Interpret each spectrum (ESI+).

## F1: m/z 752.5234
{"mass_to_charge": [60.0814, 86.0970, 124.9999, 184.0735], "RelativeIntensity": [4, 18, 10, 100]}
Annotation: Peaks explained: 184.0735 C5H15NO4P+, 124.9999 C2H6O4P+, 86.0970 C5H12N+, 60.0814 C3H10N+. phosphatidylcholine; PC 34:5; C42H74NO8P; [M+H]+. Elutes at 758 s.

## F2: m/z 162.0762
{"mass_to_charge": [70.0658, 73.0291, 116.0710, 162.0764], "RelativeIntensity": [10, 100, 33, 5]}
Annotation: Assigned ions: 116.0710 C5H10NO2+, 73.0291 C3H5O2+, 70.0658 C4H8N+. Composition C6H12NO4+; not identified further. Elutes at 758 s.

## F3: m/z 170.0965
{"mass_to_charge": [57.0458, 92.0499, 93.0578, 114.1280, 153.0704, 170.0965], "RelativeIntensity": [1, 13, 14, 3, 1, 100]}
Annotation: Fragment formulas: 153.0704 C12H9+, 92.0499 C6H6N+. Composition C12H12N+; not identified further. Class: Benzene and substituted derivatives. Elutes at 767 s.

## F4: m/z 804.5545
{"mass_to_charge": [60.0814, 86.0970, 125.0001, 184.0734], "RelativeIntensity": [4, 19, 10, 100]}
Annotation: Fragments: 184.0734 C5H15NO4P+, 125.0001 C2H6O4P+, 86.0970 C5H12N+, 60.0814 C3H10N+. Lipid: PC 38:7 (C46H78NO8P, [M+H]+). Elutes at 774 s.

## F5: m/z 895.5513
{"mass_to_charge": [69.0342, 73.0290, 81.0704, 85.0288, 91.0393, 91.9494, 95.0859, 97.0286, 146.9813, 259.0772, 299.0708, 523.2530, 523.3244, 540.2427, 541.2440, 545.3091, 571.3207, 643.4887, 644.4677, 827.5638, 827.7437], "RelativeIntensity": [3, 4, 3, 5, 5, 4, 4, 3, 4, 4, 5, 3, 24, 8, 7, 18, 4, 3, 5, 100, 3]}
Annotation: Not annotated. Elutes at 781 s.

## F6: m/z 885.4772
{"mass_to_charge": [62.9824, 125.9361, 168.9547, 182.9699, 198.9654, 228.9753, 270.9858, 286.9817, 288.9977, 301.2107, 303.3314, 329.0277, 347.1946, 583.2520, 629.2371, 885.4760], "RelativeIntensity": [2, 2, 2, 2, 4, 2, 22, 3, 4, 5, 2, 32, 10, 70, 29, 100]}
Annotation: Unassigned. Elutes at 791 s.

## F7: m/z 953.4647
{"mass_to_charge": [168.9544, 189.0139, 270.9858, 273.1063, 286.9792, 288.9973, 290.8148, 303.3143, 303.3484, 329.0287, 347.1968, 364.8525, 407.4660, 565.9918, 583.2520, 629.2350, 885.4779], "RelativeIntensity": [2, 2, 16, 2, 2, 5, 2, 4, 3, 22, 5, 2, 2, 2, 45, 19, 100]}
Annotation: No annotation. Elutes at 799 s.

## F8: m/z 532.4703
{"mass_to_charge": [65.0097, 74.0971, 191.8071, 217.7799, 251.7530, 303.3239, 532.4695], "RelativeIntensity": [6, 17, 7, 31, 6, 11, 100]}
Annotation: No annotation. Elutes at 801 s.

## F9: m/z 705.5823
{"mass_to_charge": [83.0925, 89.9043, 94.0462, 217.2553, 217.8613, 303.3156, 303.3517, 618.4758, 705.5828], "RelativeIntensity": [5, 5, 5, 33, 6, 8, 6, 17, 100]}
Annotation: Unassigned. Elutes at 807 s.

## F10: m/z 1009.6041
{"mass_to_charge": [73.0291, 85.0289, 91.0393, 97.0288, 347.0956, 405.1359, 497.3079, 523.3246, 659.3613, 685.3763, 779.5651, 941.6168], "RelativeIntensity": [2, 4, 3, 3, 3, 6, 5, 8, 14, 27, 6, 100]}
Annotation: No annotation. Elutes at 811 s.

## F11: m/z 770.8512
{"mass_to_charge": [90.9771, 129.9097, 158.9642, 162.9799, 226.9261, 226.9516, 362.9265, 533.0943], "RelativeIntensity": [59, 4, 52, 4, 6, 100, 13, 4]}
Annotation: Unknown. Elutes at 816 s.

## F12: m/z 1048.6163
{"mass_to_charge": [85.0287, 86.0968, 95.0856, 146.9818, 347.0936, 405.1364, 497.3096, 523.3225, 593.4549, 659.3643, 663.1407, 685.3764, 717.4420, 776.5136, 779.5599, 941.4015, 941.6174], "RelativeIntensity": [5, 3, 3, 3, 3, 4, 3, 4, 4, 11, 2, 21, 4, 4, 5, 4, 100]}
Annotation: Unassigned. Elutes at 817 s.

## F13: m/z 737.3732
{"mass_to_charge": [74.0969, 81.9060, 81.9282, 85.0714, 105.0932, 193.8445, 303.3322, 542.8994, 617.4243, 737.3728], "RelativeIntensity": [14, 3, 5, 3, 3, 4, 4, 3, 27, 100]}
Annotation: Not annotated. Elutes at 829 s.

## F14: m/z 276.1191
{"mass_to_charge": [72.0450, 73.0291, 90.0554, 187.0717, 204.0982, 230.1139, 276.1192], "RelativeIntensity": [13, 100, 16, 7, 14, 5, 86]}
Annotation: Fragment formulas: 204.0982 C7H14N3O4+, 90.0554 C3H8NO2+, 73.0291 C3H5O2+, 72.0450 C3H6NO+. Composition C10H18N3O6+; not identified further. Elutes at 832 s.

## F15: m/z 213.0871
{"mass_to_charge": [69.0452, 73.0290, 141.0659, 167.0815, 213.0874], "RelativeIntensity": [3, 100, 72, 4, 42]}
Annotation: C9H13N2O4+; most likely C9H12N2O4 as [M+H]+. No structure assigned. Elutes at 834 s.
Possible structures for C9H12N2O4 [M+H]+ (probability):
- 3-[3-(2-carboxyethyl)imidazol-3-ium-1-yl]propanoic acid, O=C([O-])CC[n+]1ccn(CCC(=O)O)c1: 12%
- not listed: 88%

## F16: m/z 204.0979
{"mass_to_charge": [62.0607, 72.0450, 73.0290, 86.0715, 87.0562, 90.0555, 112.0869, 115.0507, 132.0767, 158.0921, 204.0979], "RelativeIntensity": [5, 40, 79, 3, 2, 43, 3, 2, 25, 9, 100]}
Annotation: Peaks explained: 158.0921 C6H12N3O2+, 132.0767 C4H10N3O2+, 90.0555 C3H8NO2+, 73.0290 C3H5O2+, 72.0450 C3H6NO+, 62.0607 C2H8NO+. Best ion formula, uncertain: C7H14N3O4+. Elutes at 835 s.

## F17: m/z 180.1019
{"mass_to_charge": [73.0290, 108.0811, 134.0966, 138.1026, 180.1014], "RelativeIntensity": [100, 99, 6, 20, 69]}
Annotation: Peaks explained: 134.0966 C9H12N+, 108.0811 C7H10N+, 73.0290 C3H5O2+. Composition C10H14NO2+; not identified further. Elutes at 835 s.

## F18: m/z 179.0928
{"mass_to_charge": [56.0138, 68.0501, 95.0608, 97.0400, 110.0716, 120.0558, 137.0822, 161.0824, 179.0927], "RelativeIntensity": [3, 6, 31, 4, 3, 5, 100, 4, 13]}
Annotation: Assigned ions: 137.0822 C6H9N4+, 95.0608 C5H7N2+, 68.0501 C4H6N+. Composition C8H11N4O+; not identified further. Elutes at 844 s.

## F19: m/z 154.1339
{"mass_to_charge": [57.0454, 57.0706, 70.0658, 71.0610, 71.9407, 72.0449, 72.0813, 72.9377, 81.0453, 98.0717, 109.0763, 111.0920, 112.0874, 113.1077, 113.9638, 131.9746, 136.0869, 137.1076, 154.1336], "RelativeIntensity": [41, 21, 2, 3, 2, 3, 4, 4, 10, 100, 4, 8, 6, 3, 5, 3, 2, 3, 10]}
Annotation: Fragment formulas: 98.0717 C4H8N3+, 81.0453 C4H5N2+, 57.0706 C4H9+, 57.0454 C2H5N2+. C8H16N3+; most likely C8H15N3 as [M+H]+. No structure assigned. Elutes at 844 s.

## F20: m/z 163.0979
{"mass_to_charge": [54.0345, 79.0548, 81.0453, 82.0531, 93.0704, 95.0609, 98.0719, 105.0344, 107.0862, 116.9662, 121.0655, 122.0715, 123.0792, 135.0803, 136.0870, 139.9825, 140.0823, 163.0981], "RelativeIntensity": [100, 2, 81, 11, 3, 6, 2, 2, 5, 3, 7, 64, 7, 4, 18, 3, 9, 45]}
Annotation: Fragments: 122.0715 C6H8N3+, 81.0453 C4H5N2+, 54.0345 C3H4N+. Composition C8H11N4+; not identified further. Elutes at 844 s.

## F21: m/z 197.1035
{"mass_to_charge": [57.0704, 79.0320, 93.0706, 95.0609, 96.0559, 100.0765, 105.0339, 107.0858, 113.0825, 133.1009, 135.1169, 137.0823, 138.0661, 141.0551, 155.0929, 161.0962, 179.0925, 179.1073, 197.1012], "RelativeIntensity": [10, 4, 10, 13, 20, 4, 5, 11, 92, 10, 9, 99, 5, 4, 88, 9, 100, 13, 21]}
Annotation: Fragment formulas: 179.0925 C8H11N4O+, 137.0823 C6H9N4+, 113.0825 C4H9N4+. C8H13N4O2+; most likely C8H12N4O2 as [M+H]+. No structure assigned. Elutes at 844 s.

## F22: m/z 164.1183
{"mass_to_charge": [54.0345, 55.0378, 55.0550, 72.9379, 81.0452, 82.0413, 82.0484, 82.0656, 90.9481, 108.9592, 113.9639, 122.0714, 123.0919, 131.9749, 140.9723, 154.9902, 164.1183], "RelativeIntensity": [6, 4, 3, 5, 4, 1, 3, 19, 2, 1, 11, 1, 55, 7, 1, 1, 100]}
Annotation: Peaks explained: 123.0919 C7H11N2+, 82.0656 C5H8N+, 81.0452 C4H5N2+, 54.0345 C3H4N+. Composition C9H14N3+; not identified further. Elutes at 847 s.

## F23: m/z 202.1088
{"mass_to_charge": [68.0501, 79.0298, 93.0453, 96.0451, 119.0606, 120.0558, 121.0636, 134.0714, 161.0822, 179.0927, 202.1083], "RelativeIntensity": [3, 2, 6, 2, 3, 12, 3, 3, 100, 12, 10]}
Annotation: Main product ions: 161.0822 C8H9N4+, 120.0558 C6H6N3+, 93.0453 C5H5N2+. Composition C10H12N5+; not identified further. Elutes at 850 s.

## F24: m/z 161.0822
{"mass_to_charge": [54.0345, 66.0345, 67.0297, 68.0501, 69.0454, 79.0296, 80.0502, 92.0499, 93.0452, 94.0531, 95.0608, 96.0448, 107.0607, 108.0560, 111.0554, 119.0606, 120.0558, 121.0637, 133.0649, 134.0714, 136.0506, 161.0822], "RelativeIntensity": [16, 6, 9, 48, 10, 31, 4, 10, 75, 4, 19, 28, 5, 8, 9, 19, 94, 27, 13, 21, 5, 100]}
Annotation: Fragment formulas: 120.0558 C6H6N3+, 93.0452 C5H5N2+, 68.0501 C4H6N+. Composition C8H9N4+; not identified further. Elutes at 851 s.

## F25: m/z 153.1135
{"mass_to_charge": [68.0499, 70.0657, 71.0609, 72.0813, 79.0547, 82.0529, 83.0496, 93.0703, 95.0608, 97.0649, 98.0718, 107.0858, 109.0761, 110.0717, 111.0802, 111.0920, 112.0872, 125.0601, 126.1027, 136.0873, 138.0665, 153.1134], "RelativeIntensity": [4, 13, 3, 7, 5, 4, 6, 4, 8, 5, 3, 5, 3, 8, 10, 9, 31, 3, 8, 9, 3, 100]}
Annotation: Fragments: 112.0872 C5H10N3+, 111.0920 C6H11N2+, 70.0657 C4H8N+. Composition C7H13N4+; not identified further. Elutes at 856 s.

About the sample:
Source given for the study: environmental samples
Acquired on: Q Exactive HF
Preparation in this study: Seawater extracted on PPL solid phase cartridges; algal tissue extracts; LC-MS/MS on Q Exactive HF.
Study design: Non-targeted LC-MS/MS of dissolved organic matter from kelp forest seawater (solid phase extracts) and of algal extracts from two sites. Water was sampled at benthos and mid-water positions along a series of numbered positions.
Material: algal tissue extract
Setting: kelp forest site 1
Study: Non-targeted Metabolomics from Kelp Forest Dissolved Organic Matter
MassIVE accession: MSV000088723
